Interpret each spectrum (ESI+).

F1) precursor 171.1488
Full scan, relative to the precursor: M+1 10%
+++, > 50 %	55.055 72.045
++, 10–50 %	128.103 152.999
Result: Ion formula C9H19N2O+; adduct and structure open. Confidence 0.97. Observed at 31.5 min. Energy setting: 53.
Structure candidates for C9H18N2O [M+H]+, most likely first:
  3-Cyclohexyl-1,1-dimethylurea, CN(C)C(=O)NC1CCCCC1, p=12%
  none of these, p=88%
Annotated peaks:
  55.055 C4H7+
  72.045 C3H6NO+

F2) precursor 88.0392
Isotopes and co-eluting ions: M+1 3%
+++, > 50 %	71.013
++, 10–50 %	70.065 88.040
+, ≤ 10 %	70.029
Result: Ion formula C3H6NO2+; adduct and structure open. Confidence 1.00. Observed at 31.5 min. Energy setting: 53.
Annotated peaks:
  71.013 C3H3O2+
  88.040 precursor

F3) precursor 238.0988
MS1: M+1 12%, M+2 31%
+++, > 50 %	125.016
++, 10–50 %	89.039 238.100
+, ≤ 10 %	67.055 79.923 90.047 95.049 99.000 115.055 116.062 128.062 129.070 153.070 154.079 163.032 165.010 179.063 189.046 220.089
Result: Level 3: C13H16ClNO | [M+H]+ | Ketamine or isomer | CNC1(c2ccccc2Cl)CCCCC1=O. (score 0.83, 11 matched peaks). Observed at 31.6 min. Energy setting: 53.
Annotated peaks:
  67.055 C5H7+
  89.039 C7H5+
  99.000 C5H4Cl+
  115.055 C9H7+
  125.016 C7H6Cl+
  129.070 C10H9+
  163.032 C10H8Cl+
  165.010 C9H6ClO+
  238.100 precursor

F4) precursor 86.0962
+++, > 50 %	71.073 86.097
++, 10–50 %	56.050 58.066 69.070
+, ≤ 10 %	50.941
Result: Ion formula C5H12N+; adduct and structure open. Confidence 1.00. Observed at 31.6 min. Energy setting: 53.
Annotated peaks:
  56.050 C3H6N+
  58.066 C3H8N+
  69.070 C5H9+
  86.097 precursor

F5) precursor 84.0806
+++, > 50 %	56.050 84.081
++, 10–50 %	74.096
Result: Ion formula C5H10N+; adduct and structure open. Confidence 1.00. Observed at 31.6 min. Energy setting: 53.
Structure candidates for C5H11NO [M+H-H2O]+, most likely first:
  N-Butylformamide, CCCCNC=O, p=17%
  Diethylformamide, CCN(C=O)CC, p=3%
  none of these, p=80%
Annotated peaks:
  56.050 C3H6N+
  84.081 precursor

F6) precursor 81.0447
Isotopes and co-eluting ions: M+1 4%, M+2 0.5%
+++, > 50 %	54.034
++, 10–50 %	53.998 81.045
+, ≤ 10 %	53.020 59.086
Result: Ion formula C4H5N2+; adduct and structure open. Confidence 0.99. Observed at 31.7 min. Energy setting: 53.
Structure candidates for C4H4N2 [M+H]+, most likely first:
  Pyrimidine, c1cncnc1, p=14%
  Pyrazine, c1cnccn1, p=9%
  Pyridazine, c1ccnnc1, p=3%
  none of these, p=74%
Annotated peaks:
  54.034 C3H4N+
  81.045 precursor

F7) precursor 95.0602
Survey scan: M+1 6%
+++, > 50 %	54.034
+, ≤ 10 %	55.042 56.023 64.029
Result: Ion formula C5H7N2+; adduct and structure open. Confidence 0.98. Observed at 31.7 min. Energy setting: 53.
Annotated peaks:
  54.034 C3H4N+

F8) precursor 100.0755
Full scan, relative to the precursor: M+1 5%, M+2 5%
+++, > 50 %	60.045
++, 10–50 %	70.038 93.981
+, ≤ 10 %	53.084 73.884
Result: Ion formula C5H10NO+; adduct and structure open. Confidence 0.98. Observed at 31.8 min. Energy setting: 53.
Structure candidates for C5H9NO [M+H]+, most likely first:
  3-propan-2-ylaziridin-2-one, CC(C)C1NC1=O, p=12%
  alpha-Valerolactam, CCCC1NC1=O, p=6%
  none of these, p=82%
Annotated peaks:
  60.045 C2H6NO+

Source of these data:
Organism or sample type: Rattus norvegicus
Mass spectrometer: Thermo Q Exactive Orbitrap
Time: 3 weeks treatment
Dose: 15 mg/kg/day
Health: control (group housed)
Treatment: fluoxetine
Material: serum
Sample: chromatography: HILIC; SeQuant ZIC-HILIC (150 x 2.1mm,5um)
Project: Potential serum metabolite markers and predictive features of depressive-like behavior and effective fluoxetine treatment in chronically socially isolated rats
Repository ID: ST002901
